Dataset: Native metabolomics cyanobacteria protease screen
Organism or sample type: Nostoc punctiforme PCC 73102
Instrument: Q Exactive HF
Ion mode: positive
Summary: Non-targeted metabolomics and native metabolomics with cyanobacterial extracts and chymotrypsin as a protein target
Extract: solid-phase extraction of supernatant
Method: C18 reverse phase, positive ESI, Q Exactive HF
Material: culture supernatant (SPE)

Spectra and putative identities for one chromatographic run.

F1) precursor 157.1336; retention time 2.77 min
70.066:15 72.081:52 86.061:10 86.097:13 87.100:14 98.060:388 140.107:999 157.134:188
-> Composition C8H17N2O+; not identified further. Possibly formed in the source. Confidence 1.00.
Fragment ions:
157.134 = precursor
140.107 = C8H14NO+ (loss of NH3)
98.060 = C5H8NO+ (loss of C3H9N)
72.081 = C4H10N+ (loss of C4H7NO)

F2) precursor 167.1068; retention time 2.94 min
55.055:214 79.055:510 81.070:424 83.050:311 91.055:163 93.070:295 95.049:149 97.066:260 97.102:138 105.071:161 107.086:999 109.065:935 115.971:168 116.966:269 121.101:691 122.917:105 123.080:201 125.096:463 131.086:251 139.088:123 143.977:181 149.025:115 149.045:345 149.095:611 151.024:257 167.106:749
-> Composition C10H15O2+; not identified further. Confidence 1.00.
Fragment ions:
167.106 = precursor
149.095 = C10H13O+ (loss of H2O)
131.086 = C10H11+ (loss of 2 H2O)
125.096 = C8H13O+ (loss of C2H2O)
123.080 = C8H11O+ (loss of C2H4O)
121.101 = C9H13+ (loss of CH2O2)
109.065 = C7H9O+ (loss of C3H6O)
107.086 = C8H11+ (loss of C2H4O2)
105.071 = C8H9+ (loss of C2H6O2)
97.102 = C7H13+ (loss of C3H2O2)
97.066 = C6H9O+ (loss of C4H6O)
95.049 = C6H7O+ (loss of C4H8O)
93.070 = C7H9+ (loss of C3H6O2)
91.055 = C7H7+ (loss of C3H8O2)
83.050 = C5H7O+ (loss of C5H8O)
81.070 = C6H9+ (loss of C4H6O2)
79.055 = C6H7+ (loss of C4H8O2)
55.055 = C4H7+

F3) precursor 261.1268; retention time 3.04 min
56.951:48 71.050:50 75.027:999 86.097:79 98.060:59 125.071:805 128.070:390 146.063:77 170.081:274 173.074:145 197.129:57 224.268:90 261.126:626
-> Composition C11H21N2O3S+; not identified further. Likely class: Carboxylic acids and derivatives. Confidence 0.95.
Fragment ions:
261.126 = precursor
197.129 = C10H17N2O2+ (loss of CH4OS)
173.074 = C7H13N2OS+ (loss of C4H8O2)
170.081 = C8H12NO3+ (loss of C3H9NS)
146.063 = C6H12NOS+
128.070 = C6H10NO2+
125.071 = C6H9N2O+
98.060 = C5H8NO+
86.097 = C5H12N+
75.027 = C3H7S+
71.050 = C4H7O+

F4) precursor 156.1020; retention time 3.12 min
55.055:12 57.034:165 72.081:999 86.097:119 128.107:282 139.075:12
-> Composition C8H14NO2+; not identified further. Confidence 1.00.
Candidates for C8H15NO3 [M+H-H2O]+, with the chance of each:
3-methyl-2-(propanoylamino)butanoic acid, CCC(=O)NC(C(=O)O)C(C)C (0.18)
something else (0.82)
Fragment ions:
128.107 = C7H14NO+ (loss of CO)
86.097 = C5H12N+ (loss of C3H2O2)
72.081 = C4H10N+ (loss of C4H4O2)
57.034 = C3H5O+ (loss of C5H9NO)

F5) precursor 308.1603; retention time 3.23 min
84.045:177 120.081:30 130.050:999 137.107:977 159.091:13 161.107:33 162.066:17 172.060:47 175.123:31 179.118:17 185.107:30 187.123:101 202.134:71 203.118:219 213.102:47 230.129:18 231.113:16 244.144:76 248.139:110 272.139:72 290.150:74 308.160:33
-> C15H22N3O4+; most likely C15H21N3O4 as [M+H]+. No structure assigned. Likely class: Carboxylic acids and derivatives. Confidence 0.99.
Fragment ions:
308.160 = precursor
290.150 = C15H20N3O3+ (loss of H2O)
272.139 = C15H18N3O2+ (loss of 2 H2O)
248.139 = C13H18N3O2+ (loss of C2H4O2)
244.144 = C14H18N3O+ (loss of CH2O2 + H2O)
213.102 = C13H13N2O+ (loss of C2H9NO3)
203.118 = C12H15N2O+
202.134 = C12H16N3+
187.123 = C12H15N2+
172.060 = C7H10NO4+
137.107 = C8H13N2+
130.050 = C5H8NO3+
84.045 = C4H6NO+

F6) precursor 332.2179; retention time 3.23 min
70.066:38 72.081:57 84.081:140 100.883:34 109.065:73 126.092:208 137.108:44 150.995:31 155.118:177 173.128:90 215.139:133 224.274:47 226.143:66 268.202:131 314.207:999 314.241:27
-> Composition C15H30N3O5+; not identified further. Confidence 0.90.
Candidates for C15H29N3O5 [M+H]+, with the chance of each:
Thr-Val-Leu, CC(C)CC(NC(=O)C(NC(=O)C(N)C(C)O)C(C)C)C(=O)O (0.16)
Val-Thr-Leu, CC(C)CC(NC(=O)C(NC(=O)C(N)C(C)C)C(C)O)C(=O)O (0.08)
something else (0.76)
Fragment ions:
314.207 = C15H28N3O4+ (loss of H2O)
268.202 = C14H26N3O2+ (loss of CH2O2 + H2O)
215.139 = C10H19N2O3+
173.128 = C8H17N2O2+
155.118 = C8H15N2O+
137.108 = C8H13N2+
126.092 = C7H12NO+
109.065 = C7H9O+
84.081 = C5H10N+
72.081 = C4H10N+

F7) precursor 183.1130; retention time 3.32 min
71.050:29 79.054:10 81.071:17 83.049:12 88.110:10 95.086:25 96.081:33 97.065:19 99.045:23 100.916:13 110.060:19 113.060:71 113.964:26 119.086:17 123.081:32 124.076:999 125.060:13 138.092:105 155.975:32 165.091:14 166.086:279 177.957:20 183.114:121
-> Composition C9H15N2O2+; not identified further. Confidence 1.00.
Fragment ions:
183.114 = precursor
166.086 = C9H12NO2+ (loss of NH3)
138.092 = C8H12NO+ (loss of CH3NO)
124.076 = C7H10NO+ (loss of C2H5NO)
113.060 = C6H9O2+ (loss of C3H6N2)

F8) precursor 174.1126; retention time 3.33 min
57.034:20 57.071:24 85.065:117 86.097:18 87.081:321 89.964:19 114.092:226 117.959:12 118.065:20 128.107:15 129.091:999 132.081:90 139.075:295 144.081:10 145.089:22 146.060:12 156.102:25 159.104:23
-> Composition C8H16NO3+; not identified further. Confidence 0.99.
Fragment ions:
139.075 = C8H11O2+ (loss of H2O + NH3)
129.091 = C7H13O2+ (loss of CH3NO)
114.092 = C6H12NO+ (loss of C2H4O2)
87.081 = C5H11O+ (loss of C3H5NO2)
85.065 = C5H9O+ (loss of C3H7NO2)

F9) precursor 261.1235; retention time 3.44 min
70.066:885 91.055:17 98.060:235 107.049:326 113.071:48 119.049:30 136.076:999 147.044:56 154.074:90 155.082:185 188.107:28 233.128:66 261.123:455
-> [M+H]+, C14H16N2O3, O=C1C(Cc2ccc(O)cc2)N=C(O)C2CCCN12, cyclo(tyrosyl-prolyl) [level 2]. Compound class: Organic acids and derivatives > Carboxylic acids and derivatives.
Fragment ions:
261.123 = precursor
233.128 = C13H17N2O2+ (loss of CO)
188.107 = C12H14NO+ (loss of C2H3NO2)
155.082 = C7H11N2O2+ from *C1N=C(O)C2CCCN2C1=O
147.044 = C9H7O2+
136.076 = C8H10NO+ tyrosine immonium
119.049 = C8H7O+
113.071 = C5H9N2O+
107.049 = C7H7O+ hydroxybenzyl
98.060 = C5H8NO+
70.066 = C4H8N+ pyrrolinium (proline/pyrrolidine immonium)

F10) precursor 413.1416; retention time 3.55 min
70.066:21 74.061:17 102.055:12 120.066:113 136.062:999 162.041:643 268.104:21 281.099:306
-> [M+H]+, C15H20N6O8, CC(O)C(NC(=O)Nc1ncnc2c1ncn2C1OC(CO)C(O)C1O)C(=O)O, N6-Threonylcarbamoyladenosine [level 2]. (Purine nucleosides).
Fragment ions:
120.066 = C4H10NO3+ from *NC(C(=O)O)C(C)O
102.055 = C4H8NO2+
74.061 = C3H8NO+

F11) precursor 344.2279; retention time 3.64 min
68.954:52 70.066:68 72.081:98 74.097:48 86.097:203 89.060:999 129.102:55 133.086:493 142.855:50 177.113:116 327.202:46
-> Composition C14H34NO8+; not identified further. Likely class: Organooxygen compounds. Confidence 1.00.
Fragment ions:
327.202 = C14H31O8+ (loss of NH3)
177.113 = C8H17O4+
133.086 = C6H13O3+
89.060 = C4H9O2+

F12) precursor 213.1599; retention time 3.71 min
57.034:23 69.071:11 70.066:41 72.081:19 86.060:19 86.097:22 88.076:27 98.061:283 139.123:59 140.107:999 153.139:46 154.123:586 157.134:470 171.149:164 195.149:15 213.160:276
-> Level 3: related to the [M+H]+ ion of a known compound, CCC(=O)NCCCCCNC(C)=O, with +C (+12.0000 Da). So [M+H]+ of C11H20N2O2. The scaffold is a hypothesis.
Fragment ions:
213.160 = precursor
195.149 = C11H19N2O+ (loss of H2O)
171.149 = C9H19N2O+ (loss of C2H2O)
157.134 = C8H17N2O+ (loss of C3H4O)
154.123 = C9H16NO+ (loss of C2H5NO)
140.107 = C8H14NO+ (loss of C3H7NO)
139.123 = C8H15N2+ (loss of C3H6O2)
98.061 = C5H8NO+
86.097 = C5H12N+
86.060 = C4H8NO+
72.081 = C4H10N+
70.066 = C4H8N+
69.071 = C5H9+
57.034 = C3H5O+
